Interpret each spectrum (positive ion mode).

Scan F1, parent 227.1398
{"peak_list": {"58.065": [0.03, "C3H8N+"], "68.049": [0.41, "C4H6N+"], "69.070": [0.02, "C5H9+"], "70.065": [0.08, "C4H8N+"], "72.044": [0.05, "C3H6NO+"], "72.937": 0.02, "80.049": [0.02, "C5H6N+"], "86.060": [0.65, "C4H8NO+"], "86.096": [1.00, "C5H12N+"], "90.948": 0.03, "96.044": [0.01, "C5H6NO+"], "113.071": 0.01, "114.055": [0.22, "C5H8NO2+"], "114.091": [0.06, "C6H12NO+"], "124.112": [0.03, "C8H14N+"], "136.112": [0.05, "C9H14N+"], "153.139": [0.07, "C9H17N2+"], "181.134": [0.04, "C10H17N2O+"], "199.144": [0.02, "C10H19N2O2+"], "227.139": [0.12, "C11H19N2O3+ precursor"]}}
ID: Tentative: cyclo(L-Leu-L-4-Hyp) (C11H18N2O3, [M+H]+), CC(C)CC1NC(=O)C2CC(O)CN2C1=O, or a close isomer. Belongs to Carboxylic acids and derivatives. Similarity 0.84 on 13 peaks. Retention time: 33 s.

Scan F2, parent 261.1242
{"peak_list": {"58.065": 0.01, "68.049": [0.22, "C4H6N+"], "70.065": [0.09, "C4H8N+"], "86.060": [0.34, "C4H8NO+"], "91.054": 0.02, "98.060": 0.02, "103.054": 0.01, "107.049": 0.04, "114.055": [0.15, "C5H8NO2+"], "120.081": [1.00, "C8H10N+"], "131.049": 0.02, "136.076": [0.05, "C8H10NO+"], "160.112": 0.01, "170.069": 0.04, "170.097": 0.03, "187.123": 0.03, "215.119": 0.02, "233.129": 0.01, "261.124": [0.04, "C14H17N2O3+ precursor"]}}
ID: Ion C14H17N2O3+, likely [M+H]+ of C14H16N2O3; structure open. Likely class: Carboxylic acids and derivatives. (p = 0.93). Retention time: 33 s.
Ranked candidates for C14H16N2O3 [M+H]+: cyclo(Phe-4-Hyp), O=C1C(Cc2ccccc2)N=C(O)C2CC(O)CN12: 0.30; cyclo(tyrosyl-prolyl), O=C1NC(Cc2ccc(O)cc2)C(=O)N2CCCC12: 0.27; cyclo(-L-Phe-D-6-Hyp), O=C1C(Cc2ccccc2)N=C(O)C2(O)CCCN12: 0.09; O=C1NC(Cc2ccccc2)C(=O)N2CCC(O)C12: 0.03; none of these: 0.31

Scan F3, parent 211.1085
{"peak_list": {"55.934": 0.03, "68.049": 0.03, "69.070": 0.01, "70.065": [1.00, "C4H8N+"], "70.958": 0.02, "72.044": [0.05, "C3H6NO+"], "85.039": 0.01, "86.060": [0.09, "C4H8NO+"], "86.096": [0.25, "C5H12N+"], "98.060": [0.19, "C5H8NO+"], "114.055": [0.07, "C5H8NO2+"], "114.091": [0.05, "C6H12NO+"], "138.128": 0.05, "154.074": 0.02, "155.154": 0.01, "183.149": 0.03, "211.108": [0.06, "C10H15N2O3+ precursor"]}}
ID: Ion C10H15N2O3+, likely [M+H]+ of C10H14N2O3; structure open. Likely class: Carboxylic acids and derivatives. (p = 0.98). Retention time: 34 s.
Ranked candidates for C10H14N2O3 [M+H]+: Cyclic-Pro-hyp, O=C1C2CC(O)CN2C(=O)C2CCCN12: 0.35; none of these: 0.65

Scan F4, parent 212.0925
{"peak_list": {"53.039": [0.08, "C4H5+"], "55.018": [0.07, "C3H3O+"], "55.055": [0.08, "C4H7+"], "68.050": [0.09, "C4H6N+"], "69.034": [0.11, "C4H5O+"], "70.065": [1.00, "C4H8N+"], "71.069": 0.47, "72.045": [0.07, "C3H6NO+"], "81.034": [0.77, "C5H5O+"], "82.066": [0.06, "C5H8N+"], "86.061": [0.06, "C4H8NO+"], "86.097": 0.19, "87.100": 0.13, "94.066": [0.10, "C6H8N+"], "96.045": [0.11, "C5H6NO+"], "98.061": [0.42, "C5H8NO+"], "99.064": 0.08, "110.061": [0.25, "C6H8NO+"], "112.076": [0.10, "C6H10NO+"], "122.061": [0.10, "C7H8NO+"], "138.056": [0.05, "C7H8NO2+"], "139.132": 0.07, "140.072": [0.06, "C7H10NO2+"], "154.087": [0.11, "C8H12NO2+"], "156.067": 0.07, "166.088": 0.07, "184.098": 0.15, "212.094": [0.13, "C10H14NO4+ precursor"]}}
ID: Composition C10H14NO4+; not identified further. (p = 0.99). Retention time: 38 s.

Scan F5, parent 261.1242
{"peak_list": {"68.049": [0.23, "C4H6N+"], "70.065": [0.15, "C4H8N+"], "84.081": [0.11, "C5H10N+"], "86.060": [0.34, "C4H8NO+"], "86.096": [0.04, "C5H12N+"], "91.054": 0.02, "98.060": 0.02, "103.054": 0.02, "107.049": 0.03, "114.055": [0.14, "C5H8NO2+"], "115.086": [0.05, "C5H11N2O+"], "116.070": 0.02, "120.081": [1.00, "C8H10N+"], "128.070": 0.02, "129.102": 0.04, "130.086": 0.02, "136.076": [0.05, "C8H10NO+"], "158.928": 0.08, "170.069": 0.04, "170.096": 0.03, "176.939": 0.05, "187.123": 0.03, "194.949": 0.01, "202.954": 0.02, "215.119": 0.02, "232.965": 0.03, "250.975": 0.02, "261.125": [0.04, "C14H17N2O3+ precursor"]}}
ID: Ion C14H17N2O3+, likely [M+H]+ of C14H16N2O3; structure open. Likely class: Carboxylic acids and derivatives. (p = 0.90). Retention time: 44 s.
Ranked candidates for C14H16N2O3 [M+H]+: cyclo(Phe-4-Hyp), O=C1C(Cc2ccccc2)N=C(O)C2CC(O)CN12: 0.30; cyclo(tyrosyl-prolyl), O=C1NC(Cc2ccc(O)cc2)C(=O)N2CCCC12: 0.27; cyclo(-L-Phe-D-6-Hyp), O=C1C(Cc2ccccc2)N=C(O)C2(O)CCCN12: 0.09; O=C1NC(Cc2ccccc2)C(=O)N2CCC(O)C12: 0.03; none of these: 0.31

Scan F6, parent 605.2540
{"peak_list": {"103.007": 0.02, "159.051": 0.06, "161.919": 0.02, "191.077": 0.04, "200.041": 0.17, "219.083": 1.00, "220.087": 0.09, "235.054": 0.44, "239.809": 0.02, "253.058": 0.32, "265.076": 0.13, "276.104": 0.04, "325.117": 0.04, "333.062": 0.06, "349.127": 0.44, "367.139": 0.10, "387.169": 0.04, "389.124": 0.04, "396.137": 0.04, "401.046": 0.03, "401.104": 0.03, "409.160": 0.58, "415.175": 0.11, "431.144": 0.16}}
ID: Unknown. Retention time: 44 s.

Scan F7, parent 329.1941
{"peak_list": {"60.056": 0.13, "70.065": [1.00, "C4H8N+"], "71.049": 0.04, "72.081": [0.04, "C4H10N+"], "85.040": [0.08, "C3H5N2O+"], "88.076": 0.02, "95.061": 0.05, "100.051": 0.02, "112.087": [0.15, "C5H10N3+"], "113.035": [0.04, "C4H5N2O2+"], "113.071": [0.03, "C5H9N2O+"], "114.103": [0.08, "C5H12N3+"], "115.087": [0.16, "C5H11N2O+"], "116.071": [0.30, "C5H10NO2+"], "127.050": 0.03, "127.087": [0.20, "C6H11N2O+"], "130.098": [0.06, "C5H12N3O+"], "140.082": [0.05, "C6H10N3O+"], "152.082": 0.04, "155.045": [0.25, "C6H7N2O3+"], "155.082": [0.03, "C7H11N2O2+"], "157.109": [0.02, "C6H13N4O+"], "158.093": [0.42, "C6H12N3O2+"], "172.072": 0.02, "175.119": [0.41, "C6H15N4O2+"], "215.114": 0.04, "255.146": [0.02, "C11H19N4O3+"], "329.195": [0.09, "C13H25N6O4+ precursor"]}}
ID: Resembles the [M+H]+ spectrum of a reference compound (CCC(C)C(N)C(=O)N1CCCC1C(=O)NC(CCCN=C(N)N)C(=O)O, m/z 385.2558); the precursor differs by -C4H8. 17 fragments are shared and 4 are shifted. Formula C13H24N6O4, [M+H]+. The formula is firmer than the structure. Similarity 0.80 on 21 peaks. Retention time: 49 s.

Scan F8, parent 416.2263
{"peak_list": {"70.065": [1.00, "C4H8N+"], "73.028": 0.04, "84.081": [0.04, "C5H10N+"], "86.060": [0.05, "C4H8NO+"], "97.029": 0.03, "112.087": [0.08, "C5H10N3+"], "113.071": 0.03, "115.087": [0.15, "C5H11N2O+"], "116.071": [0.09, "C5H10NO2+"], "117.066": [0.04, "C4H9N2O2+"], "127.087": [0.11, "C6H11N2O+"], "129.102": [0.04, "C6H13N2O+"], "140.082": [0.15, "C6H10N3O+"], "145.061": 0.04, "152.082": 0.04, "155.082": [0.05, "C7H11N2O2+"], "158.093": [0.15, "C6H12N3O2+"], "171.077": 0.03, "175.119": [0.21, "C6H15N4O2+"], "212.140": [0.09, "C10H18N3O2+"], "213.124": 0.03, "215.115": 0.04, "221.093": 0.03, "224.104": 0.03, "255.146": [0.34, "C11H19N4O3+"], "272.173": 0.03, "312.167": [0.06, "C13H22N5O4+"], "416.226": [0.38, "C16H30N7O6+ precursor"]}}
ID: Ion C16H30N7O6+, likely [M+H]+ of C16H29N7O6; structure open. Likely class: Polypeptides. (p = 0.98). Retention time: 49 s.

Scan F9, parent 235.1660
{"peak_list": {"56.049": [0.05, "C3H6N+"], "58.065": 0.04, "59.073": 0.02, "60.044": 0.02, "70.065": [0.47, "C4H8N+"], "71.068": 0.02, "74.060": 0.03, "81.033": [0.06, "C5H5O+"], "82.065": 0.02, "84.044": 0.02, "84.080": [0.43, "C5H10N+"], "85.039": 0.03, "86.096": [0.45, "C5H12N+"], "95.060": 0.03, "98.060": 0.03, "98.096": 0.02, "102.055": 0.02, "110.071": 0.04, "111.055": [0.09, "C5H7N2O+"], "113.034": 0.02, "113.071": 0.02, "118.086": [1.00, "C5H12NO2+"], "127.086": 0.02, "141.066": 0.03, "153.066": 0.05, "164.107": [0.05, "C10H14NO+"], "171.076": 0.16, "182.118": 0.03}}
ID: Composition C10H23N2O4+; not identified further. (p = 0.92). Retention time: 50 s.

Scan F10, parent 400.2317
{"peak_list": {"70.065": [1.00, "C4H8N+"], "71.049": 0.02, "112.087": [0.14, "C5H10N3+"], "113.071": 0.02, "115.087": [0.11, "C5H11N2O+"], "116.071": [0.04, "C5H10NO2+"], "127.087": [0.16, "C6H11N2O+"], "140.082": [0.15, "C6H10N3O+"], "152.082": [0.05, "C7H10N3O+"], "154.098": [0.06, "C7H12N3O+"], "155.082": [0.10, "C7H11N2O2+"], "157.109": [0.15, "C6H13N4O+"], "158.093": [0.10, "C6H12N3O2+"], "169.109": [0.30, "C7H13N4O+"], "175.119": [0.13, "C6H15N4O2+"], "187.108": [0.13, "C8H15N2O3+"], "197.104": [0.18, "C8H13N4O2+"], "212.140": [0.06, "C10H18N3O2+"], "214.131": 0.03, "215.115": [0.04, "C8H15N4O3+"], "229.130": 0.03, "244.130": [0.04, "C10H18N3O4+"], "255.146": [0.22, "C11H19N4O3+"], "272.173": 0.02, "312.167": [0.08, "C13H22N5O4+"], "329.194": 0.05, "383.205": [0.05, "C16H27N6O5+"], "400.232": [0.43, "C16H30N7O5+ precursor"]}}
ID: Ion C16H30N7O5+, likely [M+H]+ of C16H29N7O5; structure open. Likely class: Polypeptides. (p = 0.93). Retention time: 51 s.

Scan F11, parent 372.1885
{"peak_list": {"70.065": [1.00, "C4H8N+"], "90.055": 0.02, "101.071": 0.03, "115.087": 0.03, "127.087": [0.72, "C6H11N2O+"], "129.066": 0.04, "130.050": 0.02, "139.087": 0.01, "141.103": [0.09, "C7H13N2O+"], "147.077": [0.07, "C5H11N2O3+"], "153.103": 0.01, "155.082": [0.34, "C7H11N2O2+"], "169.098": [0.06, "C8H13N2O2+"], "198.124": 0.03, "208.109": 0.04, "218.115": 0.01, "226.120": [0.13, "C12H18O4+•"], "244.131": 0.12, "255.146": 0.02, "283.142": 0.03, "301.152": 0.01, "315.168": 0.02, "372.191": [0.02, "C15H26N5O6+ precursor"]}}
ID: Ion C15H26N5O6+, likely [M+H]+ of C15H25N5O6; structure open. Likely class: Polypeptides. (p = 1.00). Retention time: 53 s.
Ranked candidates for C15H25N5O6 [M+H]+: CC(NC(=O)CNC(=O)C(C)NC(=O)C1CCCN1C(=O)CN)C(=O)O: 0.47; none of these: 0.53

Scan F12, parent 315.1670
{"peak_list": {"70.065": [1.00, "C4H8N+"], "101.071": 0.03, "127.087": [0.10, "C6H11N2O+"], "129.066": 0.02, "141.103": [0.05, "C7H13N2O+"], "155.082": 0.03, "169.098": 0.02, "181.036": 0.01, "187.108": [0.40, "C8H15N2O3+"], "244.130": 0.02}}
ID: Ion C13H23N4O5+, likely [M+H]+ of C13H22N4O5; structure open. Likely class: Polypeptides. (p = 1.00). Retention time: 54 s.
Ranked candidates for C13H22N4O5 [M+H]+: CC(N)C(=O)NCC(=O)N1CCCC1C(=O)NC(C)C(=O)O (in silico): 0.21; none of these: 0.79

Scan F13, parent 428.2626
{"peak_list": {"70.065": [1.00, "C4H8N+"], "72.081": [0.10, "C4H10N+"], "86.060": 0.03, "112.087": [0.06, "C5H10N3+"], "115.087": [0.13, "C5H11N2O+"], "116.071": [0.06, "C5H10NO2+"], "127.087": [0.18, "C6H11N2O+"], "140.082": [0.13, "C6H10N3O+"], "152.082": [0.06, "C7H10N3O+"], "155.082": [0.08, "C7H11N2O2+"], "157.097": 0.04, "158.093": [0.13, "C6H12N3O2+"], "175.119": [0.25, "C6H15N4O2+"], "187.108": [0.06, "C8H15N2O3+"], "189.087": 0.03, "212.140": [0.12, "C10H18N3O2+"], "213.124": 0.03, "215.114": [0.10, "C8H15N4O3+"], "226.119": [0.05, "C10H16N3O3+"], "255.146": [0.41, "C11H19N4O3+"], "257.161": 0.04, "269.161": [0.05, "C12H21N4O3+"], "272.172": [0.05, "C11H22N5O3+"], "295.141": 0.03, "297.157": [0.04, "C13H21N4O4+"], "312.167": [0.25, "C13H22N5O4+"], "411.236": [0.04, "C18H31N6O5+"], "428.263": [0.58, "C18H34N7O5+ precursor"]}}
ID: Ion C18H34N7O5+, likely [M+H]+ of C18H33N7O5; structure open. Likely class: Polypeptides. (p = 0.95). Retention time: 54 s.
Ranked candidates for C18H33N7O5 [M+H]+: CC(C)C(N)C(=O)NCC(=O)N1CCCC1C(=O)NC(CCCNC(=N)N)C(=O)O (in silico): 0.11; none of these: 0.89

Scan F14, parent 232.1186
{"peak_list": {"55.054": [0.14, "C4H7+"], "56.050": 0.04, "57.034": [0.07, "C3H5O+"], "58.029": 0.04, "59.037": 0.12, "69.034": [0.12, "C4H5O+"], "72.081": [0.76, "C4H10N+"], "82.065": [0.05, "C5H8N+"], "84.044": 0.04, "84.081": [0.45, "C5H10N+"], "85.028": [0.11, "C4H5O2+"], "86.096": [0.09, "C5H12N+"], "87.031": 0.41, "87.044": [0.08, "C4H7O2+"], "96.081": [0.05, "C6H10N+"], "102.091": [0.04, "C5H12NO+"], "108.081": [0.05, "C7H10N+"], "112.039": 0.03, "114.091": [0.11, "C6H12NO+"], "115.039": 0.03, "126.091": [0.06, "C7H12NO+"], "131.058": 0.36, "150.091": [0.08, "C9H12NO+"], "168.102": [0.47, "C9H14NO2+"], "186.113": [1.00, "C9H16NO3+"], "204.123": 0.04, "214.108": [0.19, "C10H16NO4+"], "232.118": [0.05, "C10H18NO5+ precursor"]}}
ID: Composition C10H18NO5+; not identified further. Likely class: Carboxylic acids and derivatives. (p = 0.99). Retention time: 54 s.

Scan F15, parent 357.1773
{"peak_list": {"68.050": 0.01, "70.065": [1.00, "C4H8N+"], "86.060": [0.13, "C4H8NO+"], "101.071": 0.01, "116.071": 0.01, "127.087": [0.24, "C6H11N2O+"], "132.066": [0.07, "C5H10NO3+"], "143.082": [0.08, "C6H11N2O2+"], "155.082": [0.09, "C7H11N2O2+"], "171.077": [0.06, "C7H11N2O3+"], "187.108": [0.37, "C8H15N2O3+"], "203.103": 0.01, "229.119": [0.21, "C10H17N2O4+"], "244.130": [0.05, "C10H18N3O4+"], "357.178": [0.01, "C15H25N4O6+ precursor"]}}
ID: Ion C15H25N4O6+, likely [M+H]+ of C15H24N4O6; structure open. (p = 0.97). Retention time: 55 s.
Ranked candidates for C15H24N4O6 [M+H]+: CC(NC(=O)C1CCCN1C(=O)CNC(=O)C1CC(O)CN1)C(=O)O (in silico): 0.18; none of these: 0.82

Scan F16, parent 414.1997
{"peak_list": {"68.050": 0.01, "70.065": [0.94, "C4H8N+"], "86.060": [0.11, "C4H8NO+"], "116.071": 0.03, "127.087": [1.00, "C6H11N2O+"], "141.102": 0.01, "143.082": [0.04, "C6H11N2O2+"], "147.077": 0.01, "155.082": [0.31, "C7H11N2O2+"], "169.098": 0.01, "171.077": [0.07, "C7H11N2O3+"], "173.092": 0.02, "189.087": 0.01, "229.119": 0.01, "244.129": [0.04, "C10H18N3O4+"], "244.166": 0.01, "252.134": 0.01, "260.124": [0.14, "C10H18N3O5+"], "268.130": 0.02, "286.140": 0.03, "357.176": 0.01, "414.199": [0.02, "C17H28N5O7+ precursor"]}}
ID: Ion C17H28N5O7+, likely [M+H]+ of C17H27N5O7; structure open. Likely class: Polypeptides. (p = 0.97). Retention time: 55 s.
Ranked candidates for C17H27N5O7 [M+H]+: CC(NC(=O)CNC(=O)C1CC(O)CN1C(=O)C1CCCN1C(=O)CN)C(=O)O (in silico): 0.14; none of these: 0.86

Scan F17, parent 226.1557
{"peak_list": {"67.054": 0.03, "70.065": [0.88, "C4H8N+"], "84.081": [0.56, "C5H10N+"], "97.076": 0.03, "98.060": [0.04, "C5H8NO+"], "110.071": 0.01, "112.076": [0.08, "C6H10NO+"], "125.071": [1.00, "C6H9N2O+"], "127.087": 0.03, "129.102": 0.03, "136.112": 0.02, "153.066": 0.01, "154.074": [0.11, "C7H10N2O2+•"], "181.134": [0.10, "C10H17N2O+"], "209.129": [0.64, "C11H17N2O2+"], "226.156": [0.13, "C11H20N3O2+ precursor"]}}
ID: Composition C11H20N3O2+; not identified further. Likely class: Carboxylic acids and derivatives. Possibly formed in the source. (p = 0.99). Retention time: 55 s.

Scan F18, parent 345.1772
{"peak_list": {"70.065": [1.00, "C4H8N+"], "74.060": [0.09, "C3H8NO+"], "84.044": 0.01, "113.071": 0.01, "116.071": 0.03, "127.087": [0.15, "C6H11N2O+"], "131.082": [0.06, "C5H11N2O2+"], "141.102": 0.01, "143.118": 0.02, "155.082": [0.05, "C7H11N2O2+"], "159.077": 0.03, "173.092": 0.02, "175.119": 0.01, "187.108": [0.70, "C8H15N2O3+"], "217.119": 0.02, "244.130": [0.05, "C10H18N3O4+"]}}
ID: Ion C14H25N4O6+, likely [M+H]+ of C14H24N4O6; structure open. Likely class: Polypeptides. (p = 0.99). Retention time: 55 s.
Ranked candidates for C14H24N4O6 [M+H]+: CC(NC(=O)C1CCCN1C(=O)CNC(=O)C(N)C(C)O)C(=O)O (in silico): 0.18; none of these: 0.82

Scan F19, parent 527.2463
{"peak_list": {"72.081": [0.17, "C4H10N+"], "84.955": 0.05, "86.060": [0.16, "C4H8NO+"], "110.071": [0.06, "C5H8N3+"], "118.086": [0.20, "C5H12NO2+"], "127.087": [1.00, "C6H11N2O+"], "131.118": [0.07, "C6H15N2O+"], "132.066": [0.09, "C5H10NO3+"], "143.082": [0.09, "C6H11N2O2+"], "145.134": [0.06, "C7H17N2O+"], "155.082": [0.31, "C7H11N2O2+"], "171.076": [0.09, "C7H11N2O3+"], "195.088": [0.09, "C8H11N4O2+"], "224.104": [0.14, "C10H14N3O3+"], "226.155": [0.06, "C11H20N3O2+"], "229.119": 0.98, "242.116": 0.07, "244.166": [0.17, "C11H22N3O3+"], "268.129": [0.09, "C12H18N3O4+"], "281.125": [0.08, "C12H17N4O4+"], "299.136": 0.11, "301.187": [0.09, "C13H25N4O4+"], "373.175": [0.07, "C20H25N2O5+"], "378.180": 0.07, "386.771": 0.06, "396.191": [0.36, "C20H24N6O3+•"], "414.235": [0.08, "C18H32N5O6+"], "527.249": [0.13, "C22H35N6O9+ precursor"]}}
ID: Ion C22H35N6O9+, likely [M+H]+ of C22H34N6O9; structure open. Likely class: Polypeptides. (p = 0.93). Retention time: 56 s.
Ranked candidates for C22H34N6O9 [M+H]+: NCC(=O)N1CCCC1C(=O)NC(CO)C(=O)NCC(=O)N1CCCC1C(=O)N1CC(O)CC1C(=O)O (in silico): 0.11; none of these: 0.89

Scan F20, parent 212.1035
{"peak_list": {"53.039": 0.03, "68.050": [0.04, "C4H6N+"], "69.034": 0.03, "70.065": [0.89, "C4H8N+"], "71.049": [0.16, "C4H7O+"], "71.069": 0.13, "81.034": [0.36, "C5H5O+"], "82.065": 0.03, "84.081": 0.03, "86.060": 0.03, "86.097": [0.05, "C5H12N+"], "87.100": 0.03, "95.061": [0.04, "C5H7N2+"], "96.045": 0.03, "96.081": [0.35, "C6H10N+"], "98.060": [0.11, "C5H8NO+"], "110.060": [0.05, "C6H8NO+"], "113.071": [0.06, "C5H9N2O+"], "115.087": [0.07, "C5H11N2O+"], "121.076": 0.03, "138.103": [0.11, "C7H12N3+"], "141.066": [0.06, "C6H9N2O2+"], "141.102": [0.04, "C7H13N2O+"], "142.087": [0.12, "C7H12NO2+"], "159.077": 0.03, "166.098": 0.03, "184.109": [0.73, "C8H14N3O2+"], "212.104": [1.00, "C9H14N3O3+ precursor"]}}
ID: Tentative composition C9H14N3O3+. (p = 0.78). Retention time: 56 s.

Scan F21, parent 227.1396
{"peak_list": {"55.054": 0.01, "58.029": 0.01, "58.065": [0.03, "C3H8N+"], "67.054": [0.01, "C5H7+"], "68.050": [0.43, "C4H6N+"], "69.070": [0.03, "C5H9+"], "70.065": [0.17, "C4H8N+"], "72.045": [0.06, "C3H6NO+"], "72.081": 0.01, "80.050": [0.03, "C5H6N+"], "84.045": 0.01, "84.081": 0.02, "86.060": [0.75, "C4H8NO+"], "86.097": [1.00, "C5H12N+"], "96.045": [0.02, "C5H6NO+"], "110.072": 0.06, "113.071": 0.01, "114.055": [0.23, "C5H8NO2+"], "114.092": [0.08, "C6H12NO+"], "124.112": [0.03, "C8H14N+"], "125.071": 0.02, "126.075": 0.02, "136.112": [0.06, "C9H14N+"], "153.139": [0.07, "C9H17N2+"], "181.134": [0.05, "C10H17N2O+"], "199.144": [0.02, "C10H19N2O2+"], "210.132": 0.02, "227.140": [0.14, "C11H19N2O3+ precursor"]}}
ID: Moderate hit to cyclo(L-Leu-L-4-Hyp), CC(C)CC1NC(=O)C2CC(O)CN2C1=O; C11H18N2O3 as [M+H]+. The formula is firmer than the structure. Belongs to Organic acids and derivatives / Carboxylic acids and derivatives. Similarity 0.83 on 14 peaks. Retention time: 56 s.

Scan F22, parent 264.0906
{"peak_list": {"56.049": [0.62, "C3H6N+"], "57.033": [0.13, "C3H5O+"], "59.037": 0.11, "61.011": [0.97, "C2H5S+"], "69.033": [0.12, "C4H5O+"], "75.026": [0.50, "C3H7S+"], "80.049": [0.19, "C5H6N+"], "81.033": [0.65, "C5H5O+"], "85.028": [0.15, "C4H5O2+"], "87.026": [0.28, "C4H7S+"], "87.032": 0.36, "88.039": [0.17, "C3H6NO2+"], "104.053": [0.29, "C4H10NS+"], "108.044": [0.26, "C6H6NO+"], "110.060": [0.07, "C6H8NO+"], "114.055": [0.09, "C5H8NO2+"], "126.055": [0.09, "C6H8NO2+"], "131.058": 0.31, "133.032": [1.00, "C5H9O2S+"], "134.060": [0.44, "C8H8NO+"], "136.040": [0.10, "C7H6NO2+"], "154.050": [0.12, "C7H8NO3+"], "170.082": [0.20, "C8H12NO3+"], "182.064": [0.24, "C9H12NOS+"], "190.072": [0.09, "C7H12NO5+"], "200.075": [0.31, "C9H14NO2S+"], "218.086": [0.12, "C9H16NO3S+"], "246.081": [0.15, "C10H16NO4S+"]}}
ID: Ion C10H18NO5S+, likely [M+H]+ of C10H17NO5S; structure open. Likely class: Carboxylic acids and derivatives. (p = 0.96). Retention time: 58 s.

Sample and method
Source: Burkholderia
MS platform: Orbitrap ID-X
Extract: butanol
Medium: 2S4G
Method: Orbitrap ID-X LC-MS/MS
Data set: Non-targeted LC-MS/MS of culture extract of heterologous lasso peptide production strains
Keywords: Lasso Peptides, Heterologous Production, Natural Products
Repository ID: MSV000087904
